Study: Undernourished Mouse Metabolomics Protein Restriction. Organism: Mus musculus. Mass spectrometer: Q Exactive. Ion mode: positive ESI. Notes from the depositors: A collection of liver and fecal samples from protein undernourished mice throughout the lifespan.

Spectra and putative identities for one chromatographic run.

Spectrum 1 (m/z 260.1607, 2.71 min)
56.0496; 4% / 69.0698; 4% [C5H9+] / 72.0805; 1% / 74.0600; 1% / 74.9578; 1% / 75.0551; 2% /
83.0603; 27% [C4H7N2+] / 84.0443; 41% [C4H6NO+] / 84.0808; 9% [C5H10N+] / 86.0963; 100% [C5H12N+] / 101.0708; 21% [C4H9N2O+] / 104.0532; 1% /
110.0711; 3% / 113.0592; 3% / 120.0809; 2% / 129.0657; 11% [C5H9N2O2+] / 129.1021; 5% [C6H13N2O+] / 132.1019; 28% [C6H14NO2+] /
141.0655; 2% / 143.1179; 32% [C7H15N2O+] / 147.0771; 2% / 147.9683; 1% / 157.1336; 1% / 163.2077; 1% /
171.1124; 11% [C8H15N2O2+] / 196.1444; 4% [C10H18N3O+] / 197.1282; 18% [C10H17N2O2+] / 225.1225; 2% / 228.9171; 2% / 242.1497; 39% [C11H20N3O3+] /
243.1336; 24% [C11H19N2O4+] / 260.1597; 4% [C11H22N3O4+ precursor]
ID: C11H22N3O4+; most likely C11H21N3O4 as [M+H]+. No structure assigned. Likely class: Carboxylic acids and derivatives. Confidence 1.00.
Structure candidates for C11H21N3O4 [M+H]+, most likely first: Gln-Ile, CCC(C)C(NC(=O)C(N)CCC(N)=O)C(=O)O (0.13); Gln-Leu, CC(C)CC(NC(=O)C(N)CCC(N)=O)C(=O)O (0.04); none of these (0.83)

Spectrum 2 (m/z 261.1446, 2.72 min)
56.0497; 6% [C3H6N+] / 70.0653; 1% / 83.0602; 2% / 84.0443; 97% [C4H6NO+] / 84.0806; 2% / 85.0284; 1% /
86.0963; 100% [C5H12N+] / 87.0997; 3% / 102.0548; 17% [C4H8NO2+] / 120.0806; 2% / 129.0658; 4% [C5H9N2O2+] / 132.1018; 50% [C6H14NO2+] /
133.1043; 2% / 141.0656; 3% / 144.1203; 1% / 197.1283; 47% [C10H17N2O2+] / 198.1319; 2% / 225.1227; 7% [C11H17N2O3+] /
243.1333; 66% [C11H19N2O4+] / 244.1377; 2%
ID: C11H21N2O5+; most likely C11H20N2O5 as [M+H]+. No structure assigned. Confidence 0.99.
Structure candidates for C11H20N2O5 [M+H]+, most likely first: glutamylisoleucine, CCC(C)C(NC(=O)C(N)CCC(=O)O)C(=O)O (0.43); Glu-Leu, CC(C)CC(NC(=O)C(N)CCC(=O)O)C(=O)O (0.03); gamma-Glu-Ile, CCC(C)C(NC(=O)CCC(N)C(=O)O)C(=O)O (0.03); none of these (0.51)

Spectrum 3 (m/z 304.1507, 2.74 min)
56.0497; 4% [C3H6N+] / 69.0699; 4% [C5H9+] / 70.0287; 3% / 70.0652; 6% [C4H8N+] / 72.0807; 3% / 74.0599; 9% [C3H8NO+] /
82.0285; 3% / 84.0443; 4% [C4H6NO+] / 84.0809; 4% / 85.0396; 3% / 86.0963; 100% [C5H12N+] / 88.0392; 14% [C3H6NO2+] /
91.0541; 2% / 98.0600; 5% [C5H8NO+] / 101.0707; 10% [C4H9N2O+] / 107.0490; 6% [C7H7O+] / 110.0713; 3% / 113.0596; 3% /
120.0654; 4% [C4H10NO3+] / 120.0808; 4% / 127.0501; 35% [C5H7N2O2+] / 130.0650; 3% / 132.1018; 33% [C6H14NO2+] / 142.1224; 3% /
145.0609; 10% [C5H9N2O3+] / 157.1334; 16% [C8H17N2O+] / 173.0558; 14% [C6H9N2O4+] / 185.1281; 11% [C9H17N2O2+] / 187.1440; 11% [C9H19N2O2+] / 191.1024; 4% /
215.1386; 10% [C10H19N2O3+] / 217.1339; 7% / 240.1330; 3% / 245.1277; 11% / 247.1289; 2% / 286.1756; 5%
ID: C12H22N3O6+; most likely C12H21N3O6 as [M+H]+. No structure assigned. Confidence 0.98.
Structure candidates for C12H21N3O6 [M+H]+, most likely first: Gly-Asp-Leu, CC(C)CC(NC(=O)C(CC(=O)O)NC(=O)CN)C(=O)O (0.11); Gly-Asp-Ile, CCC(C)C(NC(=O)C(CC(=O)O)NC(=O)CN)C(=O)O (0.11); none of these (0.78)

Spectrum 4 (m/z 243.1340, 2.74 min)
56.0497; 6% [C3H6N+] / 57.0701; 2% / 67.0543; 4% / 69.0697; 5% [C5H9+] / 70.0651; 10% [C4H8N+] / 83.9121; 2% /
84.0443; 77% [C4H6NO+] / 84.0807; 12% [C5H10N+] / 86.0963; 100% [C5H12N+] / 113.0342; 3% / 113.1066; 3% / 126.1622; 2% /
129.0659; 4% [C5H9N2O2+] / 129.1021; 2% / 132.1017; 39% [C6H14NO2+] / 139.8795; 2% / 141.0656; 4% / 141.1024; 6% [C7H13N2O+] /
197.1285; 44% [C10H17N2O2+] / 197.1651; 3% / 203.8466; 2% / 224.2330; 2% / 225.1592; 9% / 226.1625; 13% /
243.1321; 17% [C11H19N2O4+ precursor]
ID: Composition C11H19N2O4+; not identified further. Confidence 1.00.

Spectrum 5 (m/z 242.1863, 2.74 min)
50.9061; 2% / 56.0495; 2% / 57.0700; 2% / 69.0698; 5% [C5H9+] / 83.0602; 14% [C4H7N2+] / 84.0807; 47% [C5H10N+] /
85.0397; 14% [C3H5N2O+] / 85.0648; 3% / 86.0963; 28% [C5H12N+] / 107.0488; 7% [C7H7O+] / 110.0711; 4% [C5H8N3+] / 112.0755; 16% [C6H10NO+] /
113.0345; 11% [C4H5N2O2+] / 113.1072; 24% [C6H13N2+] / 129.1021; 7% [C6H13N2O+] / 136.0617; 12% / 141.1020; 32% [C7H13N2O+] / 152.1429; 13% [C10H18N+] /
169.0968; 8% [C8H13N2O2+] / 174.1775; 3% / 197.1644; 19% [C11H21N2O+] / 205.7978; 3% / 225.1594; 87% [C12H21N2O2+] / 225.1810; 5% /
242.1860; 100% [C12H24N3O2+ precursor]
ID: C12H24N3O2+; most likely C12H23N3O2 as [M+H]+. No structure assigned. Confidence 0.72.
Structure candidates for C12H23N3O2 [M+H]+, most likely first: 3-(4-aminobutyl)-6-(2-methylpropyl)piperazine-2,5-dione, CC(C)CC1NC(=O)C(CCCCN)NC1=O (0.40); 3-(4-aminobutyl)-6-[(2S)-butan-2-yl]piperazine-2,5-dione, CCC(C)C1NC(=O)C(CCCCN)NC1=O (in silico) (0.10); none of these (0.50)

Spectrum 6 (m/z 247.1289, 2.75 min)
69.0699; 12% [C5H9+] / 70.0287; 12% [C3H4NO+] / 70.0652; 1% [C4H8N+] / 72.0808; 2% [C4H10N+] / 73.0281; 2% / 84.0806; 2% [C5H10N+] /
85.0395; 4% [C3H5N2O+] / 86.0963; 100% [C5H12N+] / 87.0997; 2% / 88.0392; 58% [C3H6NO2+] / 96.0804; 1% / 98.0235; 5% [C4H4NO2+] /
99.0075; 1% / 100.0389; 2% / 110.0234; 14% [C5H4NO2+] / 110.0714; 1% / 113.1071; 12% [C6H13N2+] / 124.0394; 2% [C6H6NO2+] /
132.1018; 52% [C6H14NO2+] / 138.0916; 2% / 141.1021; 22% [C7H13N2O+] / 155.1181; 2% [C8H15N2O+] / 156.1021; 5% [C8H14NO2+] / 166.0861; 14% [C9H12NO2+] /
169.0968; 1% [C8H13N2O2+] / 183.1126; 8% [C9H15N2O2+] / 184.0965; 3% [C9H14NO3+] / 187.1075; 14% [C8H15N2O3+] / 201.1231; 41% [C9H17N2O3+] / 211.1079; 2% /
212.0914; 17% [C10H14NO4+] / 229.1184; 9% [C10H17N2O4+] / 247.1282; 20% [C10H19N2O5+ precursor]
ID: Putatively aspartylleucine (C10H18N2O5, [M+H]+): CC(C)CC(NC(=O)C(N)CC(=O)O)C(=O)O Stereochemistry is not determined.

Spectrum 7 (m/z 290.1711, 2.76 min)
56.0497; 3% [C3H6N+] / 58.0654; 2% / 60.0445; 12% [C2H6NO+] / 69.0447; 2% / 69.0699; 2% [C5H9+] / 70.0650; 2% [C4H8N+] /
72.0806; 3% [C4H10N+] / 74.0600; 22% [C3H8NO+] / 84.0440; 2% [C4H6NO+] / 84.0806; 4% [C5H10N+] / 86.0600; 12% / 86.0963; 100% [C5H12N+] /
87.0552; 6% [C3H7N2O+] / 87.0995; 3% / 96.0443; 3% / 102.0549; 2% [C4H8NO2+] / 110.0716; 2% [C5H8N3+] / 113.0709; 8% /
120.0654; 11% [C4H10NO3+] / 128.1069; 4% [C7H14NO+] / 130.0502; 1% [C5H8NO3+] / 131.0815; 16% [C5H11N2O2+] / 132.1018; 10% [C6H14NO2+] / 143.1178; 42% [C7H15N2O+] /
159.0764; 16% [C6H11N2O3+] / 171.1129; 11% [C8H15N2O2+] / 173.1283; 38% [C8H17N2O2+] / 187.0706; 2% / 187.1714; 1% / 189.8827; 1% /
201.1231; 15% [C9H17N2O3+] / 203.1389; 1% [C9H19N2O3+] / 215.1399; 2% / 272.1599; 14% [C12H22N3O4+] / 290.1726; 2% [C12H24N3O5+ precursor]
ID: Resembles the [M+H]+ spectrum of Ser-Ile (CCC(C)C(NC(=O)C(N)CO)C(=O)O, m/z 219.1339); the precursor differs by +C3H5NO. Ion C12H24N3O5+, neutral C12H23N3O5. The formula is firmer than the structure.

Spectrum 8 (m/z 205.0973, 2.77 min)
74.0236; 1% [C2H4NO2+] / 91.0541; 1% [C7H7+] / 115.0539; 2% [C9H7+] / 117.0572; 1% / 117.0698; 2% [C9H9+] / 118.0650; 35% [C8H8N+ from *c1c[nH]c2ccccc12] /
130.0650; 3% [C9H8N+ indolylmethyl (quinolinium)] / 132.0807; 10% [C9H10N+ from *Cc1c[nH]c2ccccc12] / 142.0650; 4% [C10H8N+] / 143.0728; 5% / 144.0806; 19% [C10H10N+] / 146.0599; 89% [C9H8NO+] /
159.0916; 9% [C10H11N2+ tryptophan immonium] / 160.0757; 1% [C10H10NO+] / 170.0600; 6% [C11H8NO+] / 188.0704; 100% [C11H10NO2+] / 205.0970; 2% [C11H13N2O2+ precursor]
ID: Tryptophan, C11H12N2O2, [M+H]+, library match (level 2). SMILES O=C(O)C(N)Cc1c[nH]c2ccccc12

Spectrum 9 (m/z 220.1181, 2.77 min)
55.0545; 1% / 57.0701; 7% [C4H9+] / 59.0493; 6% [C3H7O+] / 67.0542; 5% [C5H7+] / 69.0699; 6% [C5H9+] / 70.0288; 5% [C3H4NO+] /
72.0443; 17% [C3H6NO+] / 73.0282; 4% [C3H5O2+] / 74.0236; 1% [C2H4NO2+] / 83.0489; 2% [C5H7O+] / 85.0647; 11% [C5H9O+] / 86.0962; 2% [C5H12N+] /
87.0802; 2% [C5H11O+] / 90.0549; 100% [C3H8NO2+] / 95.0491; 6% [C6H7O+] / 96.0808; 2% [C6H10N+] / 98.0235; 18% [C4H4NO2+] / 100.0391; 2% [C4H6NO2+] /
103.0751; 9% [C5H11O2+ from *C(O)C(C)(C)CO] / 113.0597; 3% [C6H9O2+] / 116.0341; 13% [C4H6NO3+ from *C(=O)NCCC(=O)O] / 124.0756; 16% [C7H10NO+] / 142.0861; 7% [C7H12NO2+] / 156.1014; 1% [C8H14NO2+] /
160.0967; 2% [C7H14NO3+ from *CNC(=O)C(O)C(C)(C)CO] / 166.0861; 2% [C9H12NO2+] / 174.1127; 2% [C8H16NO3+] / 184.0967; 19% [C9H14NO3+] / 202.1071; 31% [C9H16NO4+] / 220.1176; 55% [C9H18NO5+ precursor]
ID: Putatively pantothenic acid (C9H17NO5, [M+H]+): C(CC(=O)O)NC(=O)C(O)C(C)(C)CO

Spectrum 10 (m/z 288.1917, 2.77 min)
55.0544; 3% / 69.0698; 7% [C5H9+] / 70.0650; 2% / 72.0807; 47% [C4H10N+] / 84.0807; 2% / 86.0963; 100% [C5H12N+] /
129.1021; 1% / 175.1074; 9% [C7H15N2O3+] / 185.1647; 41% [C10H21N2O+] / 189.1236; 2% / 213.1595; 26% [C11H21N2O2+] / 288.1919; 3% [C13H26N3O4+ precursor]
ID: C13H26N3O4+; most likely C13H25N3O4 as [M+H]+. No structure assigned. Likely class: Polypeptides. Confidence 1.00.
Structure candidates for C13H25N3O4 [M+H]+, most likely first: Ile-Val-Gly, CCC(C)C(N)C(=O)NC(C(=O)NCC(=O)O)C(C)C (0.43); Val-Ile-Gly, CCC(C)C(NC(=O)C(N)C(C)C)C(=O)NCC(=O)O (0.04); none of these (0.53)

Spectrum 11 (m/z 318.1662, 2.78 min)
55.0544; 3% / 69.0699; 5% [C5H9+] / 70.0651; 12% [C4H8N+] / 72.0807; 42% [C4H10N+] / 75.0553; 2% / 84.0443; 7% [C4H6NO+] /
86.0963; 100% [C5H12N+] / 88.0393; 4% / 90.0547; 2% / 96.0444; 2% / 102.0549; 6% [C4H8NO2+] / 124.0392; 5% [C6H6NO2+] /
132.1019; 3% / 141.0659; 5% [C6H9N2O2+] / 141.1021; 3% / 143.1177; 1% / 156.1010; 2% / 159.0763; 7% [C6H11N2O3+] /
169.0611; 1% / 169.0969; 2% / 183.1123; 2% / 185.1647; 24% [C10H21N2O+] / 187.0712; 8% [C7H11N2O4+] / 187.0891; 1% /
189.1232; 2% / 201.1233; 16% [C9H17N2O3+] / 205.0816; 4% [C7H13N2O5+] / 213.1596; 14% [C11H21N2O2+] / 219.1337; 3% / 229.1180; 11% [C10H17N2O4+] /
243.1346; 1% / 300.1589; 1% / 300.1910; 1%
ID: C13H24N3O6+; most likely C13H23N3O6 as [M+H]+. No structure assigned. Confidence 0.97.
Structure candidates for C13H23N3O6 [M+H]+, most likely first: Ile-Asp-Ala, CCC(C)C(N)C(=O)NC(CC(=O)O)C(=O)NC(C)C(=O)O (0.43); Leu-Asp-Ala, CC(C)CC(N)C(=O)NC(CC(=O)O)C(=O)NC(C)C(=O)O (0.09); none of these (0.48)

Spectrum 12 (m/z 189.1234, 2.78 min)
86.0963; 100% [C5H12N+] / 118.0649; 1% / 119.0684; 2% / 132.1018; 49% [C6H14NO2+] / 143.1178; 30% [C7H15N2O+] / 146.0599; 1% /
147.0634; 4% / 189.1231; 3% [C8H17N2O3+ precursor]
ID: C8H17N2O3+; most likely C8H16N2O3 as [M+H]+. No structure assigned. Confidence 0.98.
Structure candidates for C8H16N2O3 [M+H]+, most likely first: Gly-Ile, CCC(C)C(NC(=O)CN)C(=O)O (0.16); Gly-Leu, CC(C)CC(NC(=O)CN)C(=O)O (0.12); none of these (0.72)
